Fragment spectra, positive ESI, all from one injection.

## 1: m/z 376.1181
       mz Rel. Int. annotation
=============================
 158.0603      0.13 C10H8NO+
 185.0600      0.17 C12H9O2+
 213.0549      0.40 C13H9O3+
 274.1234      0.35 C19H16NO+
 284.1078      0.43 C20H14NO+ (C2H4O4 lost)
 302.1175      0.71 C20H16NO2+ (C2H2O3 lost)
 312.1032      0.31 C21H14NO2+ (CH2O2 + H2O lost)
 330.1126      0.90 C21H16NO3+ (CH2O2 lost)
 358.1077      1.00 C22H16NO4+ (H2O lost)
 376.1181      0.38 C22H18NO5+ precursor
Result: Ion C22H18NO5+, likely [M+H]+ of C22H17NO5; structure open. (p = 0.90). RT 4.6 min.

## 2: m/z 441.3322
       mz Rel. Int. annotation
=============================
  70.0656      0.04
  84.0810      1.00 C5H10N+
 121.1013      0.03  C9H13+
 129.1023      0.44 C6H13N2O+
 130.0864      0.27 C6H12NO2+
 147.1129      0.17 C6H15N2O2+
 183.1493      0.03
 277.2169      0.02
 405.3120      0.11 C24H41N2O3+ (2 H2O lost)
 441.3330      0.50 C24H45N2O5+ precursor
Result: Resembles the [M+H]+ spectrum of FA 17:1 amide of lysine (m/z 397.3425); the precursor differs by +CO2. Ion C24H45N2O5+, neutral C24H44N2O5. Likely change: a carboxyl group added. RT 4.8 min.

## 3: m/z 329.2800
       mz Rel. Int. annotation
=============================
  57.0704      0.05   C4H9+
  84.0810      1.00 C5H10N+
  95.0856      0.04  C7H11+
 112.0756      0.04 C6H10NO+
 129.1023      0.91 C6H13N2O+
 130.0863      0.46 C6H12NO2+
 147.1129      0.33 C6H15N2O2+
 266.2483      0.05 C17H32NO+ (CH5NO2 lost)
 311.2696      0.05 C18H35N2O2+ (H2O lost)
 329.2802      0.74 C18H37N2O3+ precursor
Result: Level 2: Lys-C12:0 | C18H36N2O3 | [M+H]+ | CCCCCCCCCCCC(=O)NC(CCCCN)C(=O)O Chain, branch and double-bond positions are not determined. (Organic acids and derivatives > Carboxylic acids and derivatives). RT 4.8 min.

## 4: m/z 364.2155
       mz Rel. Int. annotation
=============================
  56.0500      0.48  C3H6N+
  70.0655      0.50  C4H8N+
  74.0240      0.41 C2H4NO2+
  75.0266      0.21  C3H7S+
  98.0601      0.27 C5H8NO+
 144.0659      0.19 C6H10NO3+
 149.0267      0.15 C5H9O3S+
 166.0534      1.00 C5H12NO3S+
 282.2068      0.93 C16H28NO3+ (CH6O2S lost)
 300.2172      0.66 C16H30NO4+ (CH4OS lost)
Result: Ion C17H34NO5S+, likely [M+H]+ of C17H33NO5S; structure open. Class: Carboxylic acids and derivatives. (p = 0.99). RT 4.7 min.
Ranked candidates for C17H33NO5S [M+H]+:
- CCCCCCCCCC(O)CC(=O)NC(CCS(C)=O)C(=O)O (in silico), p=0.21
- something else, p=0.79

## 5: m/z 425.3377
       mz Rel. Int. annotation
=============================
  81.0701      0.04   C6H9+
  84.0810      1.00 C5H10N+
  95.0856      0.04  C7H11+
 101.1074      0.03 C5H13N2+
 128.0708      0.07
 129.1023      0.61 C6H13N2O+
 130.0863      0.48 C6H12NO2+
 147.1128      0.27 C6H15N2O2+
 407.3274      0.31 C24H43N2O3+ (H2O lost)
 425.3383      0.24 C24H45N2O4+ precursor
Result: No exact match. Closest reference: FA 16:1 amide of lysine ([M+H]+ 383.3268), shifted by +42.0106 (+C2H2O). So [M+H]+ of C24H44N2O4. RT 4.7 min.

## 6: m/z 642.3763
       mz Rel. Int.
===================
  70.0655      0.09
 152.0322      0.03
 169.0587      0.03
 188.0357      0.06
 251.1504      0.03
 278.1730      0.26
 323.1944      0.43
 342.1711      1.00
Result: Unknown. RT 4.6 min.

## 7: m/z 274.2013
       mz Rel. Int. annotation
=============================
  56.0500      0.11  C3H6N+
  57.0704      0.05   C4H9+
  71.0859      0.09  C5H11+
  74.0603      0.35 C3H8NO+
  81.0701      0.03
  85.1013      0.05  C6H13+
  95.0856      0.05  C7H11+
 102.0550      0.42 C4H8NO2+
 120.0656      1.00 C4H10NO3+
 155.1431      0.05 C10H19O+
Result: Ion C14H28NO4+, likely [M+H]+ of C14H27NO4; structure open. (p = 1.00). RT 4.9 min.
Ranked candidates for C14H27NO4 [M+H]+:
- Thr-C10:0, CCCCCCCCCC(=O)NC(C(=O)O)C(C)O (in silico), p=0.11
- something else, p=0.89

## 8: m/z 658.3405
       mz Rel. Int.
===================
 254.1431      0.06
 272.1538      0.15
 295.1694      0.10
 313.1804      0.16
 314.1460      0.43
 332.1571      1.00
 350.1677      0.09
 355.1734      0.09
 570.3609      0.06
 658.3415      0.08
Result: No confident match or formula. RT 4.6 min.

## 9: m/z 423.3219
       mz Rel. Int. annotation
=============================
  84.0810      1.00 C5H10N+
 128.0707      0.51 C6H10NO2+
 129.1024      0.60 C6H13N2O+
 130.0864      0.48 C6H12NO2+
 133.1014      0.04 C10H13+
 147.1129      0.30 C6H15N2O2+
 175.1484      0.05
 259.2050      0.04 C18H27O+
 405.3116      0.48 C24H41N2O3+ (H2O lost)
 423.3226      0.05 C24H43N2O4+ precursor
Result: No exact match. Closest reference: FA 16:3 amide of lysine ([M+H]+ 379.2955), shifted by +44.0262 (+C2H4O). Likely C24H42N2O4, observed as [M+H]+. The formula is firmer than the structure. RT 4.6 min.

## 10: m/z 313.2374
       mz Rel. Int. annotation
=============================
  71.0859      0.52  C5H11+
  81.0701      0.32   C6H9+
  99.0805      0.59 C6H11O+
 107.0856      0.28  C8H11+
 128.0706      0.38
 130.0500      0.88
 141.1274      0.82 C9H17O+
 169.1226      0.31 C10H17O2+
 277.2164      0.78 C18H29O2+ (2 H2O lost)
 295.2272      1.00 C18H31O3+ (H2O lost)
Result: Ion formula C18H33O4+; adduct and structure open. (p = 1.00). RT 4.8 min.

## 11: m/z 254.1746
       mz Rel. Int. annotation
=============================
  67.0549      0.07   C5H7+
  72.0814      0.07 C4H10N+
  81.0704      0.08   C6H9+
  86.0966      1.00 C5H12N+
  95.0856      0.44  C7H11+
 132.1021      0.74 C6H14NO2+
 152.1071      0.11 C9H14NO+
 195.1137      0.09
 208.1698      0.52 C13H22NO+ (CH2O2 lost)
 236.0709      0.13
Result: Ion formula C14H24NO3+; adduct and structure open. Class: Carboxylic acids and derivatives. (p = 0.99). RT 4.9 min.

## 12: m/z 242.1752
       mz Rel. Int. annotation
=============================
  57.0704      0.11   C4H9+
  60.0448      0.31 C2H6NO+
  70.0654      0.14  C4H8N+
  72.0811      0.22 C4H10N+
  95.0856      0.12  C7H11+
 116.0708      0.36 C5H10NO2+
 118.0863      0.18 C5H12NO2+
 182.1905      0.09
 196.1698      0.55 C12H22NO+ (CH2O2 lost)
 242.1754      1.00 C13H24NO3+ precursor
Result: Ion formula C13H24NO3+; adduct and structure open. Class: Carboxylic acids and derivatives. (p = 1.00). RT 4.7 min.

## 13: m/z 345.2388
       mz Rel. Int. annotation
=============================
  84.0446      0.26 C4H6NO+
  84.0811      0.06 C5H10N+
 101.0711      0.10 C4H9N2O+
 129.0660      0.18 C5H9N2O2+
 130.0500      1.00 C5H8NO3+
 147.0764      0.25 C5H11N2O3+
 181.1589      0.11 C12H21O+
 198.1846      0.07 C12H24NO+
 310.2012      0.08 C17H28NO4+ (H2O + NH3 lost)
 327.1964      0.08
Result: Ion C17H33N2O5+, likely [M+H]+ of C17H32N2O5; structure open. Class: Carboxylic acids and derivatives. (p = 0.97). RT 4.7 min.
Ranked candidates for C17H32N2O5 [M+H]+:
- NC(=O)CCC(NC(=O)CCCCCCCCCCCO)C(=O)O (in silico), p=0.08
- 3-hydroxylauroyl glutamine, CCCCCCCCCC(O)CC(=O)NC(CCC(N)=O)C(=O)O (in silico), p=0.08
- CC(O)CCCCCCCCCC(=O)NC(CCC(N)=O)C(=O)O (in silico), p=0.04
- something else, p=0.80

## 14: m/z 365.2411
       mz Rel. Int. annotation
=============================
 150.0891      0.01 C7H13NNaO+
 165.1000      0.24 C7H14N2NaO+
 166.0840      0.22 C7H13NNaO2+
 211.1056      0.19 C8H16N2NaO3+
 280.1578      0.01
 298.1694      0.01
 321.1845      0.01
 347.2304      0.01
 365.2416      1.00 C18H34N2NaO4+ precursor
Result: Ion C18H34N2NaO4+, likely [M+Na]+ of C18H34N2O4; structure open. (p = 1.00). RT 4.9 min.
Ranked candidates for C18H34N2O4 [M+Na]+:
- CCCCCCCCCC(=O)NC(CCCCNC(C)=O)C(=O)O (in silico), p=0.23
- something else, p=0.77

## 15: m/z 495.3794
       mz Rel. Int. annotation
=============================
  70.0655      0.03
  84.0810      1.00 C5H10N+
 129.1022      0.03
 130.0863      0.14 C6H12NO2+
 133.1013      0.03
 147.1127      0.11 C6H15N2O2+
 303.2682      0.09 C21H35O+
 331.2635      0.63 C22H35O2+
 414.3372      0.15 C27H44NO2+ (CH7NO3 lost)
 477.3693      0.70 C28H49N2O4+ (H2O lost)
Result: Ion formula C28H51N2O5+; adduct and structure open. (p = 0.97). RT 4.8 min.

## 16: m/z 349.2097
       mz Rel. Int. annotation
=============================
 123.0529      0.03 C4H8N2NaO+
 124.0371      0.02 C4H7NNaO2+
 151.0480      0.14 C5H8N2NaO2+
 152.0320      0.12 C5H7NNaO3+
 153.0161      0.01
 169.0585      0.15 C5H10N2NaO3+
 304.1881      0.01 C16H27NNaO3+ (CH3NO lost)
 331.1997      0.01
 332.1836      0.07 C17H27NNaO4+ (NH3 lost)
 349.2103      1.00 C17H30N2NaO4+ precursor
Result: Ion C17H30N2NaO4+, likely [M+Na]+ of C17H30N2O4; structure open. (p = 0.97). RT 4.9 min.

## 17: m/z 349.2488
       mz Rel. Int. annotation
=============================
  67.0546      0.07   C5H7+
  84.0809      1.00 C5H10N+
  91.0543      0.08   C7H7+
 119.0856      0.11  C9H11+
 129.1023      0.53 C6H13N2O+
 130.0863      0.39 C6H12NO2+
 147.1128      0.17 C6H15N2O2+
 161.1326      0.06 C12H17+
 203.1432      0.08 C14H19O+
 349.2485      0.40 C20H33N2O3+ precursor
Result: C20H32N2O3, seen as [M+H]+: FA 14:4 amide of lysine. The chain is known only by its carbons and double bonds. Belongs to N-acyl amide. RT 4.6 min.

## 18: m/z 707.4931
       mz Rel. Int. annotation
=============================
 165.1001      0.11 C7H14N2NaO+
 166.0840      0.10 C7H13NNaO2+
 211.1056      0.09 C8H16N2NaO3+
 337.1581      0.02
 337.2164      0.08 C23H29O2+
 355.2274      0.12 C23H31O3+
 365.2415      1.00 C18H34N2NaO4+
 381.2076      0.03
Result: Ion C36H68N4NaO8+, likely [2M+Na]+ of C18H34N2O4; structure open. Class: Carboxylic acids and derivatives. This ion alone may not settle the call. (p = 0.93). RT 4.9 min.

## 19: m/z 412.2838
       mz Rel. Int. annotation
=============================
  70.0654      0.32  C4H8N+
  76.0395      0.41 C2H6NO2+
 116.0707      0.25 C5H10NO2+
 120.0810      0.24 C8H10N+
 209.1324      0.51 C16H17+
 213.1641      0.29 C16H21+
 227.1434      0.23 C16H19O+
 319.2426      0.64 C24H31+ (C2H7NO3 lost)
 337.2537      0.98 C24H33O+ (C2H5NO2 lost)
 412.2828      1.00 C26H38NO3+ precursor
Result: Ion formula C26H38NO3+; adduct and structure open. Class: Steroids and steroid derivatives. (p = 0.99). RT 4.5 min.

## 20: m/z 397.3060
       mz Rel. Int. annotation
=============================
  71.0859      0.13
  84.0810      1.00 C5H10N+
  99.0805      0.11
 101.1074      0.04 C5H13N2+
 129.1023      0.72 C6H13N2O+
 130.0864      0.37 C6H12NO2+
 135.1167      0.07
 147.1128      0.29 C6H15N2O2+
 379.2953      0.05 C22H39N2O3+ (H2O lost)
 397.3064      0.90 C22H41N2O4+ precursor
Result: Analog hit: FA 12:1 amide of lysine | [M+H]+ | delta +70.0419 | +C4H6O. Ion C22H41N2O4+, neutral C22H40N2O4. RT 4.6 min.

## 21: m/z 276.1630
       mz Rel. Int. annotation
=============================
  56.0500      0.19  C3H6N+
  57.0704      0.24 C4H9+ (*CCCC)
  61.0111      0.05  C2H5S+
 102.0551      0.05 C4H8NO2+
 104.0529      0.77 C4H10NS+
 127.1118      0.09 C8H15O+ (*C(=O)CCCCCCC)
 133.0319      0.34 C5H9O2S+ (*C(CCSC)C(=O)O)
 150.0585      1.00 C5H12NO2S+ (*NC(CCSC)C(=O)O)
 182.1541      0.05 C11H20NO+ (C2H6O2S lost)
 228.1597      0.19 C12H22NO3+ (CH4S lost)
Result: [M+H]+ of Met-C8:0 (C13H25NO3S); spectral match. CCCCCCCC(=O)NC(CCSC)C(=O)O. RT 4.9 min.

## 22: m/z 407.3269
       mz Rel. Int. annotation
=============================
  84.0810      1.00 C5H10N+
  93.0700      0.03
 101.1076      0.03
 107.0856      0.03
 121.1014      0.03
 128.0707      0.26 C6H10NO2+
 129.1023      0.64 C6H13N2O+
 130.0864      0.45 C6H12NO2+
 147.1129      0.26 C6H15N2O2+
 407.3274      0.67 C24H43N2O3+ precursor
Result: Ion C24H43N2O3+, likely [M+H]+ of C24H42N2O3; structure open. (p = 0.97). RT 4.8 min.

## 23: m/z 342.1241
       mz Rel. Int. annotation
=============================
 128.0706      0.17
 130.0652      0.20  C9H8N+
 158.0602      0.05 C10H8NO+
 196.0760      0.07 C13H10NO+
 197.0710      0.07 C12H9N2O+
 213.0658      0.04 C12H9N2O2+
 225.0660      0.22 C13H9N2O2+
 278.1728      0.05
 324.1134      0.10 C21H14N3O+ (H2O lost)
 342.1243      1.00 C21H16N3O2+ precursor
Result: Ion C21H16N3O2+, likely [M+H]+ of C21H15N3O2; structure open. (p = 0.97). RT 4.6 min.

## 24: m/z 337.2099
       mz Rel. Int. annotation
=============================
  84.0810      0.04 C5H10N+
  95.0858      0.03  C7H11+
 151.0479      0.11 C5H8N2NaO2+
 152.0314      0.09 C5H7NNaO3+
 169.0588      0.13 C5H10N2NaO3+
 270.1151      0.04
 291.2506      0.07
 296.1311      0.06
 320.1832      0.07 C16H27NNaO4+ (NH3 lost)
 337.2097      1.00 C16H30N2NaO4+ precursor
Result: Ion C16H30N2NaO4+, likely [M+Na]+ of C16H30N2O4; structure open. Class: Carboxylic acids and derivatives. (p = 0.98). RT 4.8 min.
Ranked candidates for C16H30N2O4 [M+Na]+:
- 5-amino-5-oxo-2-(undecanoylamino)pentanoic acid, CCCCCCCCCCC(=O)NC(CCC(N)=O)C(=O)O, p=0.21
- something else, p=0.79

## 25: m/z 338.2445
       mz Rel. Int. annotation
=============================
  95.0604      0.03 C5H7N2+
 110.0714      1.00 C5H8N3+
 140.0709      0.05
 156.0770      0.73 C6H10N3O2+
 292.2392      0.05 C17H30N3O+ (CH2O2 lost)
 320.2309      0.02
 338.2448      0.22 C18H32N3O3+ precursor
Result: [M+H]+ of C18H31N3O3; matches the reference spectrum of C(CCCCCCCCC)CC(=O)NC(Cc1c[nH]cn1)C(=O)O. The spectrum does not separate it from His-C12:0. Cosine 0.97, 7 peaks. RT 4.8 min.

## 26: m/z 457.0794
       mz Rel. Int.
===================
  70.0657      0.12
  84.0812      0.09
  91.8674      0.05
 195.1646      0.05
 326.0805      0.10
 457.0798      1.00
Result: Unknown. RT 4.8 min.

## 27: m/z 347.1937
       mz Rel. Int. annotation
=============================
 123.0530      0.09 C4H8N2NaO+
 151.0480      0.10 C5H8N2NaO2+
 152.0320      0.11 C5H7NNaO3+
 166.0535      0.02
 169.0585      0.09 C5H10N2NaO3+
 283.2096      0.02
 302.1730      0.02 C16H25NNaO3+ (CH3NO lost)
 329.2151      0.01
 330.1680      0.11 C17H25NNaO4+ (NH3 lost)
 347.1945      1.00 C17H28N2NaO4+ precursor
Result: Ion C17H28N2NaO4+, likely [M+Na]+ of C17H28N2O4; structure open. Class: Carboxylic acids and derivatives. (p = 0.94). RT 4.9 min.

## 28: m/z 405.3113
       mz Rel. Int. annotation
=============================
  84.0810      1.00 C5H10N+
 119.0857      0.04  C9H11+
 128.0707      0.44 C6H10NO2+
 129.1023      0.52 C6H13N2O+
 130.0863      0.43 C6H12NO2+
 133.1012      0.04 C10H13+
 147.1128      0.22 C6H15N2O2+
 259.2060      0.04 C18H27O+
 364.1055      0.04
 405.3116      0.39 C24H41N2O3+ precursor
Result: Lipid FA 18:4 amide of lysine (C24H40N2O3, [M+H]+), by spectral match. Compound class: N-acyl amide. RT 4.6 min.

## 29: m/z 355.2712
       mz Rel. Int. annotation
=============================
  70.0655      0.16  C4H8N+
 112.0871      0.09 C5H10N3+
 115.0867      0.10 C5H11N2O+
 116.0707      0.14 C5H10NO2+
 158.0926      0.33 C6H12N3O2+
 175.1192      0.20 C6H15N4O2+
 203.0342      0.06
 296.2226      0.12 C17H30NO3+ (CH5N3 lost)
 338.2439      0.13 C18H32N3O3+ (NH3 lost)
 355.2708      1.00 C18H35N4O3+ precursor
Result: Ion C18H35N4O3+, likely [M+H]+ of C18H34N4O3; structure open. Class: Carboxylic acids and derivatives. (p = 0.94). RT 4.6 min.

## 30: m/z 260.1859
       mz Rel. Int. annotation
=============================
  57.0704      0.06 C4H9+ (*CCCC)
  60.0449      0.24 C2H6NO+
  71.0859      0.11 C5H11+ (*CCCCC)
  81.0701      0.05   C6H9+
  85.1013      0.06 C6H13+ (*CCCCCC)
  88.0394      0.14 C3H6NO2+
  95.0856      0.06  C7H11+
 106.0499      1.00 C3H8NO3+
 155.1431      0.07 C10H19O+ (*C(=O)CCCCCCCCC)
 219.0476      0.08
Result: [M+H]+, C13H25NO4, CCCCCCCCCC(=O)NC(CO)C(=O)O, Ser-C10:0 [level 2]. RT 4.7 min.

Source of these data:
Species named by the depositors: Bacteria
Mass spectrometer: Q Exactive
Sample metadata: strain: JB182
Project: Cheese culture extracts 20190516
Tags: cheese, bacteria, siderophore
